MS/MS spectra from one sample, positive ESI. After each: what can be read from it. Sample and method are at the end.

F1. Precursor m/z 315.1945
data = [(315.194, 100, "precursor"), (297.184, 99, "C20H25O2+ (H2O lost)"), (298.187, 23), (269.188, 20, "C19H25O+ (CH2O2 lost)"), (201.127, 17, "C14H17O+ (C6H10O2 lost)"), (137.059, 15, "C8H9O2+ (C12H18O lost)"), (173.096, 14, "C12H13O+ (C8H14O2 lost)"), (219.136, 13, "C14H19O2+ (C6H8O lost)"), (109.101, 12, "C8H13+"), (137.096, 12, "C9H13O+ (C11H14O2 lost)"), (227.140, 12, "C16H19O+ (C4H8O2 lost)"), (161.095, 11, "C11H13O+ (C9H14O2 lost)"), (287.199, 11, "C19H27O2+ (CO lost)"), (159.079, 11, "C11H11O+ (C9H16O2 lost)"), (173.131, 11, "C13H17+ (C7H10O3 lost)"), (191.139, 10), (123.045, 10, "C7H7O2+ (C13H20O lost)"), (123.081, 9, "C8H11O+ (C12H16O2 lost)")]
Annotation: Composition C20H27O3+; not identified further. (p = 0.98). RT = 540 s

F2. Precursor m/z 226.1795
data = [(226.178, 100, "precursor"), (173.131, 82, "C13H17+ (2 H2O + NH3 lost)"), (209.152, 70, "C13H21O2+ (NH3 lost)"), (163.146, 46, "C12H19+ (CH5NO2 lost)"), (191.142, 40, "C13H19O+ (H2O + NH3 lost)"), (95.087, 38, "C7H11+ (C6H13NO2 lost)"), (131.086, 25, "C10H11+ (C3H13NO2 lost)"), (107.085, 23, "C8H11+ (C5H13NO2 lost)"), (149.133, 22, "C11H17+ (C2H7NO2 lost)"), (147.116, 19, "C11H15+ (C2H9NO2 lost)"), (81.072, 17), (93.071, 15, "C7H9+ (C6H15NO2 lost)"), (208.168, 15, "C13H22NO+ (H2O lost)"), (97.066, 12, "C6H9O+ (C7H15NO lost)"), (121.098, 10), (109.102, 10, "C8H13+ (C5H11NO2 lost)"), (180.181, 9), (210.155, 8)]
Annotation: Composition C13H24NO2+; not identified further. (p = 1.00). RT = 541 s

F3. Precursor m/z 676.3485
data = [(311.162, 100, "C20H23O3+"), (293.151, 37, "C20H21O2+"), (149.094, 31, "C10H13O+"), (265.157, 21, "C19H21O+"), (312.166, 19), (283.167, 13, "C19H23O2+"), (275.139, 10), (107.050, 10, "C7H7O+"), (294.153, 8), (247.146, 7, "C19H19+"), (599.302, 7, "C37H43O7+ (C2H7NO2 lost)"), (251.139, 6), (266.162, 5), (237.163, 5, "C18H21+"), (227.103, 4), (433.200, 4, "C27H29O5+"), (195.112, 4), (233.128, 4)]
Annotation: Ion C39H50NO9+, likely [M+NH4]+ of C39H46O9; structure open. Likely class: Prenol lipids. (p = 0.98). RT = 542 s

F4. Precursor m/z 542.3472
data = [(279.172, 100, "C20H23O+"), (297.183, 23, "C20H25O2+"), (280.176, 22), (237.125, 16, "C17H17O+"), (151.111, 15, "C10H15O+"), (251.178, 12, "C19H23+"), (269.186, 10), (197.093, 8, "C14H13O+"), (195.116, 7, "C15H15+"), (298.188, 5), (209.131, 4, "C16H17+"), (223.109, 4, "C16H15O+"), (525.321, 4), (447.289, 3), (281.178, 3), (238.128, 3), (223.148, 3), (270.190, 3)]
Annotation: Ion C32H48NO6+, likely [M+NH4]+ of C32H44O6; structure open. Likely class: Prenol lipids. (p = 0.99). RT = 545 s

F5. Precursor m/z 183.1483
data = [(156.137, 100, "C9H18NO+ (HCN lost)"), (72.083, 35), (183.145, 28), (157.138, 7), (124.094, 6), (85.066, 6, "C5H9O+ (C5H10N2 lost)"), (125.092, 5), (97.100, 4, "C7H13+ (C3H6N2O lost)"), (99.091, 3), (111.090, 3), (137.108, 3), (165.024, 3), (118.038, 2), (138.053, 2), (128.044, 2)]
Annotation: Ion C10H19N2O+, likely [M+H]+ of C10H18N2O; structure open. (p = 0.97). RT = 545 s.
Possible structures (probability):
- N-(1-cyano-2-methylpropyl)-3-methylbutanamide, CC(C)CC(=O)NC(C#N)C(C)C as [M+H]+, p=8%
- Valrocemide, CCCC(CCC)C(=O)NCC(N)=O as [M+H-H2O]+, p=4%
- N-(1-cyano-2-methylpropyl)-2,2-dimethylpropanamide, CC(C)C(C#N)NC(=O)C(C)(C)C as [M+H]+, p=4%
- other, p=84%

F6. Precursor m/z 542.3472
data = [(279.173, 100, "C20H23O+"), (297.184, 22, "C20H25O2+"), (280.176, 21), (237.126, 19, "C17H17O+"), (151.111, 15, "C10H15O+"), (269.188, 11, "C19H25O+"), (197.096, 9, "C14H13O+"), (251.178, 8, "C19H23+"), (195.115, 6, "C15H15+"), (209.132, 6, "C16H17+"), (298.187, 5), (525.319, 5, "C32H45O6+ (NH3 lost)"), (238.129, 4), (223.113, 4), (237.160, 3), (225.074, 3), (261.160, 3), (241.120, 3)]
Annotation: Ion C32H48NO6+, likely [M+NH4]+ of C32H44O6; structure open. Likely class: Prenol lipids. (p = 1.00). RT = 547 s

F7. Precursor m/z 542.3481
data = [(279.174, 100, "C20H23O+"), (297.184, 24, "C20H25O2+"), (280.177, 23), (237.126, 20, "C17H17O+"), (151.111, 16, "C10H15O+"), (269.188, 11, "C19H25O+"), (251.178, 11, "C19H23+"), (197.095, 8, "C14H13O+"), (195.116, 8, "C15H15+"), (209.130, 6, "C16H17+"), (525.321, 5, "C32H45O6+ (NH3 lost)"), (298.186, 5), (223.111, 4, "C16H15O+"), (238.129, 4), (237.160, 3), (225.074, 3), (261.161, 3), (447.286, 3)]
Annotation: Ion C32H48NO6+, likely [M+NH4]+ of C32H44O6; structure open. Likely class: Prenol lipids. (p = 1.00). RT = 549 s

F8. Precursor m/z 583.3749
data = [(279.173, 100), (354.223, 93, "C19H32NO5+"), (280.150, 85), (278.137, 77, "C15H20NO4+"), (396.233, 60, "C21H34NO6+ (C13H17N lost)"), (336.210, 41), (283.261, 27, "C18H35O2+"), (334.202, 21, "C19H28NO4+"), (352.208, 20, "C19H30NO5+"), (394.217, 18), (260.127, 17, "C15H18NO3+"), (297.183, 15), (337.210, 14, "C18H29N2O4+"), (521.401, 14), (262.141, 14), (251.181, 13, "C19H23+"), (237.128, 11, "C17H17O+"), (335.202, 11, "C23H27O2+")]
Annotation: Composition C34H51N2O6+; not identified further. This ion alone may not settle the call. (p = 0.96). RT = 549 s

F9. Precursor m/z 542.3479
data = [(279.173, 100, "C20H23O+"), (280.176, 23), (297.183, 23, "C20H25O2+"), (237.126, 19, "C17H17O+"), (151.111, 17, "C10H15O+"), (269.188, 12, "C19H25O+"), (251.177, 11, "C19H23+"), (197.095, 8, "C14H13O+"), (209.132, 7, "C16H17+"), (195.116, 6, "C15H15+"), (525.320, 6, "C32H45O6+ (NH3 lost)"), (298.185, 5), (223.111, 5, "C16H15O+"), (238.129, 4), (237.160, 4), (447.287, 3), (261.162, 3), (223.145, 3)]
Annotation: Ion C32H48NO6+, likely [M+NH4]+ of C32H44O6; structure open. Likely class: Prenol lipids. (p = 1.00). RT = 550 s

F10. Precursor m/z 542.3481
data = [(279.173, 100, "C20H23O+"), (297.183, 23, "C20H25O2+"), (280.176, 23), (237.126, 20, "C17H17O+"), (151.112, 18, "C10H15O+"), (269.188, 12, "C19H25O+"), (251.178, 10, "C19H23+"), (197.095, 7, "C14H13O+"), (195.116, 6, "C15H15+"), (209.132, 6, "C16H17+"), (525.318, 5, "C32H45O6+ (NH3 lost)"), (223.111, 4, "C16H15O+"), (298.187, 4), (238.130, 4), (237.156, 4), (447.289, 3), (223.147, 3), (339.194, 2)]
Annotation: Ion C32H48NO6+, likely [M+NH4]+ of C32H44O6; structure open. Likely class: Prenol lipids. (p = 1.00). RT = 551 s

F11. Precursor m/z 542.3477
data = [(279.173, 100, "C20H23O+"), (280.176, 23), (297.183, 22, "C20H25O2+"), (237.126, 19, "C17H17O+"), (151.111, 16, "C10H15O+"), (269.189, 11, "C19H25O+"), (251.177, 9, "C19H23+"), (197.095, 7, "C14H13O+"), (525.320, 5, "C32H45O6+ (NH3 lost)"), (209.131, 5, "C16H17+"), (195.115, 5, "C15H15+"), (298.186, 5), (223.111, 4, "C16H15O+"), (237.160, 4), (238.129, 3), (447.285, 3), (339.194, 2), (281.181, 2)]
Annotation: Ion C32H48NO6+, likely [M+NH4]+ of C32H44O6; structure open. (p = 1.00). RT = 551 s

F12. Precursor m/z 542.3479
data = [(279.173, 100, "C20H23O+"), (280.176, 24), (297.183, 23, "C20H25O2+"), (237.126, 19, "C17H17O+"), (151.111, 15, "C10H15O+"), (269.188, 10, "C19H25O+"), (251.177, 9, "C19H23+"), (197.095, 8, "C14H13O+"), (525.319, 6, "C32H45O6+ (NH3 lost)"), (209.131, 6, "C16H17+"), (298.187, 5), (195.115, 5, "C15H15+"), (238.131, 4), (223.111, 4), (447.287, 3), (237.161, 3), (223.147, 3), (526.321, 3)]
Annotation: Ion C32H48NO6+, likely [M+NH4]+ of C32H44O6; structure open. Likely class: Prenol lipids. (p = 1.00). RT = 552 s

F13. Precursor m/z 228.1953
data = [(175.147, 100, "C13H19+ (2 H2O + NH3 lost)"), (95.086, 93, "C7H11+ (C6H15NO2 lost)"), (228.194, 92, "precursor"), (193.156, 81, "C13H21O+ (H2O + NH3 lost)"), (109.100, 62, "C8H13+ (C5H13NO2 lost)"), (211.168, 51, "C13H23O2+ (NH3 lost)"), (151.150, 35, "C11H19+ (C2H7NO2 lost)"), (168.037, 35), (133.099, 23), (149.061, 23), (194.159, 18), (137.097, 16), (151.014, 16), (81.070, 14, "C6H9+ (C7H17NO2 lost)"), (155.106, 13, "C9H15O2+ (C4H11N lost)"), (147.113, 11), (105.072, 11), (83.086, 10, "C6H11+ (C7H15NO2 lost)")]
Annotation: Composition C13H26NO2+; not identified further. (p = 1.00). RT = 563 s

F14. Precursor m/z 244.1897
data = [(163.149, 100, "C12H19+ (CH7NO3 lost)"), (181.157, 97, "C12H21O+ (CH5NO2 lost)"), (226.178, 60, "C13H24NO2+ (H2O lost)"), (244.191, 48, "precursor"), (97.102, 29, "C7H13+ (C6H13NO3 lost)"), (95.088, 22), (198.184, 20, "C12H24NO+ (CH2O2 lost)"), (81.070, 20, "C6H9+ (C7H17NO3 lost)"), (227.162, 20, "C13H23O3+ (NH3 lost)"), (107.086, 20, "C8H11+ (C5H15NO3 lost)"), (173.130, 19, "C13H17+ (H9NO3 lost)"), (97.066, 18, "C6H9O+ (C7H17NO2 lost)"), (98.107, 15), (83.088, 15), (182.161, 14), (111.081, 12, "C7H11O+ (C6H15NO2 lost)"), (180.172, 11), (123.118, 11, "C9H15+ (C4H11NO3 lost)")]
Annotation: Composition C13H26NO3+; not identified further. (p = 1.00). RT = 565 s

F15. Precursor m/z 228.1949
data = [(175.149, 100, "C13H19+ (2 H2O + NH3 lost)"), (149.058, 63), (193.160, 61, "C13H21O+ (H2O + NH3 lost)"), (151.013, 56), (168.037, 51), (228.193, 51), (95.085, 43, "C7H11+ (C6H15NO2 lost)"), (109.106, 41), (151.146, 23, "C11H19+ (C2H7NO2 lost)"), (211.169, 18, "C13H23O2+ (NH3 lost)"), (205.005, 18), (123.116, 17, "C9H15+ (C4H11NO2 lost)"), (97.099, 17, "C7H13+ (C6H13NO2 lost)"), (81.073, 17), (111.079, 12, "C7H11O+ (C6H15NO lost)"), (135.044, 12), (123.078, 11, "C8H11O+ (C5H15NO lost)"), (210.151, 9)]
Annotation: Composition C13H26NO2+; not identified further. Likely class: Carboxylic acids and derivatives. (p = 0.97). RT = 567 s

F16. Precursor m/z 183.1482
data = [(156.137, 100, "C9H18NO+ (HCN lost)"), (72.082, 31, "C4H10N+ (C6H9NO lost)"), (183.151, 28), (157.140, 15), (85.065, 10, "C5H9O+ (C5H10N2 lost)"), (165.086, 6), (73.086, 6), (85.947, 3), (155.971, 3), (72.936, 3), (141.959, 3), (142.061, 3), (81.070, 3), (167.078, 2)]
Annotation: Ion C10H19N2O+, likely [M+H]+ of C10H18N2O; structure open. (p = 0.98). RT = 581 s.
Possible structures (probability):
- N-(1-cyano-2-methylpropyl)-3-methylbutanamide, CC(C)CC(=O)NC(C#N)C(C)C as [M+H]+, p=8%
- Valrocemide, CCCC(CCC)C(=O)NCC(N)=O as [M+H-H2O]+, p=4%
- N-(1-cyano-2-methylpropyl)-2,2-dimethylpropanamide, CC(C)C(C#N)NC(=O)C(C)(C)C as [M+H]+, p=4%
- other, p=84%

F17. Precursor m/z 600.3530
data = [(295.168, 100, "C20H23O2+"), (267.173, 39, "C19H23O+"), (277.158, 34, "C20H21O+"), (313.178, 30, "C20H25O3+"), (355.189, 26, "C22H27O4+"), (151.111, 22, "C10H15O+"), (337.179, 22, "C22H25O3+"), (296.171, 21), (292.153, 19, "C16H22NO4+"), (293.156, 15), (249.162, 11, "C19H21+"), (237.127, 11, "C17H17O+"), (211.110, 8, "C15H15O+"), (225.126, 8, "C16H17O+"), (253.121, 8, "C17H17O2+"), (239.106, 7, "C16H15O2+"), (268.176, 6), (278.161, 6)]
Annotation: Ion C34H50NO8+, likely [M+NH4]+ of C34H46O8; structure open. Likely class: Prenol lipids. (p = 0.98). RT = 591 s

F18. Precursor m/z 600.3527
data = [(295.168, 100, "C20H23O2+"), (277.157, 36, "C20H21O+"), (267.173, 35, "C19H23O+"), (313.178, 34, "C20H25O3+"), (151.111, 22, "C10H15O+"), (296.173, 21), (355.189, 21, "C22H27O4+"), (337.177, 19, "C22H25O3+"), (292.153, 16, "C16H22NO4+"), (293.157, 14, "C13H25O7+"), (249.161, 11, "C19H21+"), (237.125, 9, "C17H17O+"), (225.124, 9), (278.157, 9, "C12H24NO6+"), (253.121, 8, "C17H17O2+"), (268.176, 8), (227.107, 8, "C15H15O2+"), (211.111, 7, "C15H15O+")]
Annotation: Ion C34H50NO8+, likely [M+NH4]+ of C34H46O8; structure open. Likely class: Prenol lipids. (p = 0.98). RT = 592 s

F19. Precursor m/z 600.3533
data = [(295.168, 100, "C20H23O2+"), (277.156, 37, "C20H21O+"), (267.173, 36, "C19H23O+"), (313.178, 35, "C20H25O3+"), (151.111, 25, "C10H15O+"), (296.171, 24), (355.188, 22, "C22H27O4+"), (292.153, 20, "C16H22NO4+"), (337.178, 19, "C22H25O3+"), (293.156, 15), (249.162, 13, "C19H21+"), (225.126, 9, "C16H17O+"), (211.110, 9, "C15H15O+"), (314.183, 8), (268.177, 8), (239.105, 7, "C16H15O2+"), (253.120, 7, "C17H17O2+"), (237.126, 7, "C17H17O+")]
Annotation: Ion C34H50NO8+, likely [M+NH4]+ of C34H46O8; structure open. Likely class: Prenol lipids. (p = 0.98). RT = 593 s

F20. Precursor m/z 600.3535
data = [(295.167, 100, "C20H23O2+"), (313.179, 40, "C20H25O3+"), (267.173, 39, "C19H23O+"), (277.158, 36, "C20H21O+"), (292.152, 30, "C16H22NO4+"), (151.112, 26, "C10H15O+"), (355.189, 26, "C22H27O4+"), (296.170, 23), (293.155, 19, "C20H21O2+"), (337.178, 18, "C22H25O3+"), (249.161, 13, "C19H21+"), (225.125, 11, "C16H17O+"), (237.126, 9, "C17H17O+"), (207.117, 9, "C16H15+"), (253.121, 8, "C17H17O2+"), (314.182, 8), (211.109, 7, "C15H15O+"), (327.193, 7, "C21H27O3+")]
Annotation: Composition C34H50NO8+; not identified further. Likely class: Prenol lipids. (p = 0.99). RT = 594 s

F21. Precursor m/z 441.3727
data = [(441.371, 100, "precursor"), (191.178, 12, "C14H23+"), (427.390, 12), (409.381, 8), (95.087, 7, "C7H11+"), (163.146, 5, "C12H19+"), (217.193, 4, "C16H25+"), (135.118, 4, "C10H15+"), (325.291, 4, "C24H37+ (C6H12O2 lost)"), (423.357, 4, "C30H47O+ (H2O lost)"), (175.148, 4, "C13H19+"), (207.171, 3), (187.149, 3, "C14H19+"), (137.131, 3, "C10H17+"), (247.207, 3, "C17H27O+ (C13H22O lost)"), (219.209, 3, "C16H27+"), (203.177, 3, "C15H23+"), (369.316, 3, "C26H41O+ (C4H8O lost)")]
Annotation: Composition C30H49O2+; not identified further. Likely class: Prenol lipids. (p = 1.00). RT = 596 s

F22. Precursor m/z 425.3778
data = [(425.377, 100, "precursor"), (407.365, 39, "C30H47+ (H2O lost)"), (423.323, 36), (191.180, 14, "C14H23+"), (203.177, 12, "C15H23+"), (149.131, 12, "C11H17+"), (109.100, 11, "C8H13+"), (217.193, 11, "C16H25+"), (161.132, 10, "C12H17+"), (408.370, 9), (187.146, 9, "C14H19+"), (163.146, 8), (247.204, 8, "C17H27O+ (C13H22 lost)"), (207.174, 8, "C14H23O+"), (325.288, 8, "C24H37+ (C6H12O lost)"), (95.085, 8, "C7H11+"), (245.189, 7, "C17H25O+ (C13H24 lost)"), (175.146, 7, "C13H19+")]
Annotation: Composition C30H49O+; not identified further. (p = 1.00). RT = 599 s.
Possible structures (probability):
- Protopanaxadiol, CC(C)=CCCC(C)(O)C1CCC2(C)C1C(O)CC1C3(C)CCC(O)C(C)(C)C3CCC12C as [M+H-2H2O]+, p=14%
- Dipterocarpol, CC(C)=CCCC(C)(O)C1CCC2(C)C1CCC1C3(C)CCC(=O)C(C)(C)C3CCC12C as [M+H-H2O]+, p=6%
- CC(C)=CCCC(C)C1CCC2(C)C3=C(CCC12C)C1(C)CCC(=O)C(C)(C)C1CC3 as [M+H]+, p=6%
- other, p=74%

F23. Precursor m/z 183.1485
data = [(156.137, 100, "C9H18NO+ (HCN lost)"), (72.084, 60), (183.148, 53, "precursor"), (157.140, 11), (126.054, 9), (80.952, 7), (72.038, 7), (137.097, 6, "C9H13O+ (CH6N2 lost)"), (98.080, 6), (140.087, 5), (84.052, 4), (113.017, 4), (165.113, 3), (159.966, 3), (125.072, 2), (129.038, 2)]
Annotation: Ion C10H19N2O+, likely [M+H]+ of C10H18N2O; structure open. (p = 0.96). RT = 599 s.
Possible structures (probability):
- N-(1-cyano-2-methylpropyl)-3-methylbutanamide, CC(C)CC(=O)NC(C#N)C(C)C as [M+H]+, p=8%
- Valrocemide, CCCC(CCC)C(=O)NCC(N)=O as [M+H-H2O]+, p=4%
- N-(1-cyano-2-methylpropyl)-2,2-dimethylpropanamide, CC(C)C(C#N)NC(=O)C(C)(C)C as [M+H]+, p=4%
- other, p=84%

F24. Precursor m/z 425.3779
data = [(425.375, 100, "precursor"), (407.366, 47, "C30H47+ (H2O lost)"), (423.322, 46), (408.366, 18), (187.146, 16, "C14H19+"), (203.179, 13, "C15H23+"), (217.195, 13, "C16H25+"), (109.101, 12, "C8H13+"), (163.147, 12, "C12H19+"), (175.149, 12, "C13H19+"), (95.086, 12, "C7H11+"), (191.178, 10, "C14H23+"), (149.132, 9, "C11H17+"), (245.188, 9, "C17H25O+ (C13H24 lost)"), (161.131, 9, "C12H17+"), (222.109, 7), (229.193, 7, "C17H25+ (C13H24O lost)"), (189.164, 7, "C14H21+")]
Annotation: Composition C30H49O+; not identified further. (p = 1.00). RT = 600 s

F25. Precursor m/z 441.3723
data = [(441.372, 100, "precursor"), (175.146, 14, "C13H19+"), (189.165, 11, "C14H21+"), (161.133, 8, "C12H17+"), (207.173, 7, "C14H23O+"), (149.131, 7, "C11H17+"), (135.120, 6), (163.147, 6, "C12H19+"), (191.178, 5, "C14H23+"), (383.328, 5, "C27H43O+ (C3H6O lost)"), (177.161, 5), (121.101, 5, "C9H13+"), (365.321, 4, "C27H41+ (C3H8O2 lost)"), (159.113, 4), (119.085, 3, "C9H11+"), (203.179, 3, "C15H23+"), (133.103, 3), (107.086, 3, "C8H11+")]
Annotation: Composition C30H49O2+; not identified further. (p = 0.99). RT = 603 s

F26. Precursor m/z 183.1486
data = [(156.139, 100, "C9H18NO+ (HCN lost)"), (183.147, 31, "precursor"), (72.084, 14), (125.069, 5), (157.143, 5), (167.085, 5), (123.077, 5), (165.085, 5), (147.078, 4), (85.065, 3), (168.040, 3), (102.093, 3), (122.908, 3), (137.964, 3), (131.976, 3), (86.059, 3), (148.974, 3), (141.827, 2)]
Annotation: Ion C10H19N2O+, likely [M+H]+ of C10H18N2O; structure open. (p = 0.95). RT = 619 s.
Possible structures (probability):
- N-(1-cyano-2-methylpropyl)-3-methylbutanamide, CC(C)CC(=O)NC(C#N)C(C)C as [M+H]+, p=8%
- Valrocemide, CCCC(CCC)C(=O)NCC(N)=O as [M+H-H2O]+, p=4%
- N-(1-cyano-2-methylpropyl)-2,2-dimethylpropanamide, CC(C)C(C#N)NC(=O)C(C)(C)C as [M+H]+, p=4%
- other, p=84%

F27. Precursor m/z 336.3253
data = [(319.299, 100, "C22H39O+ (NH3 lost)"), (336.324, 58, "precursor"), (301.288, 31, "C22H37+ (H2O + NH3 lost)"), (95.086, 20, "C7H11+"), (320.299, 18), (123.116, 16, "C9H15+"), (109.102, 14, "C8H13+"), (97.102, 14, "C7H13+"), (149.133, 12, "C11H17+ (C11H25NO lost)"), (135.117, 10, "C10H15+"), (83.089, 10), (151.147, 10, "C11H19+ (C11H23NO lost)"), (254.247, 9, "C16H32NO+ (C6H10 lost)"), (81.071, 9, "C6H9+"), (114.093, 9), (137.131, 8, "C10H17+ (C12H25NO lost)"), (147.117, 8, "C11H15+ (C11H27NO lost)"), (184.168, 8, "C11H22NO+ (C11H20 lost)")]
Annotation: Composition C22H42NO+; not identified further. (p = 0.98). RT = 629 s

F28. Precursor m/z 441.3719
data = [(441.370, 100, "precursor"), (423.362, 80, "C30H47O+ (H2O lost)"), (161.133, 50, "C12H17+"), (167.034, 43), (191.178, 36, "C14H23+"), (179.141, 32, "C12H19O+"), (175.146, 29), (187.147, 28, "C14H19+"), (223.166, 27, "C14H23O2+"), (405.350, 27, "C30H45+ (2 H2O lost)"), (205.197, 25, "C15H25+"), (217.198, 23), (221.153, 23, "C14H21O2+"), (121.101, 22, "C9H13+"), (109.102, 21, "C8H13+"), (241.108, 21), (297.166, 20), (205.156, 20)]
Annotation: Composition C30H49O2+; not identified further. Likely class: Prenol lipids. (p = 1.00). RT = 649 s.
Possible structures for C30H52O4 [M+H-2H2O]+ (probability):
- Protopanaxatriol, CC(C)=CCCC(C)(O)C1CCC2(C)C1C(O)CC1C3(C)CCC(O)C(C)(C)C3C(O)CC12C, p=30%
- other, p=70%

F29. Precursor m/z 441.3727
data = [(441.373, 100), (423.364, 71, "C30H47O+ (H2O lost)"), (161.133, 52, "C12H17+"), (191.178, 44, "C14H23+"), (109.102, 30, "C8H13+"), (241.103, 30), (205.155, 28), (223.167, 27, "C14H23O2+"), (167.032, 26), (221.154, 25, "C14H21O2+"), (189.164, 25, "C14H21+"), (425.373, 22), (179.140, 22), (187.147, 21, "C14H19+"), (163.148, 21, "C12H19+"), (123.117, 21, "C9H15+"), (405.350, 19, "C30H45+ (2 H2O lost)"), (175.147, 16, "C13H19+")]
Annotation: Composition C30H49O2+; not identified further. (p = 1.00). RT = 650 s

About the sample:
Source: Euphorbia segetalis
MS platform: Maxis II q-TOF
Preparation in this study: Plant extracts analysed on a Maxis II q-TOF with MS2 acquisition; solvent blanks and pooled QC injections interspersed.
Material: stem
Title: Various plant parts
MassIVE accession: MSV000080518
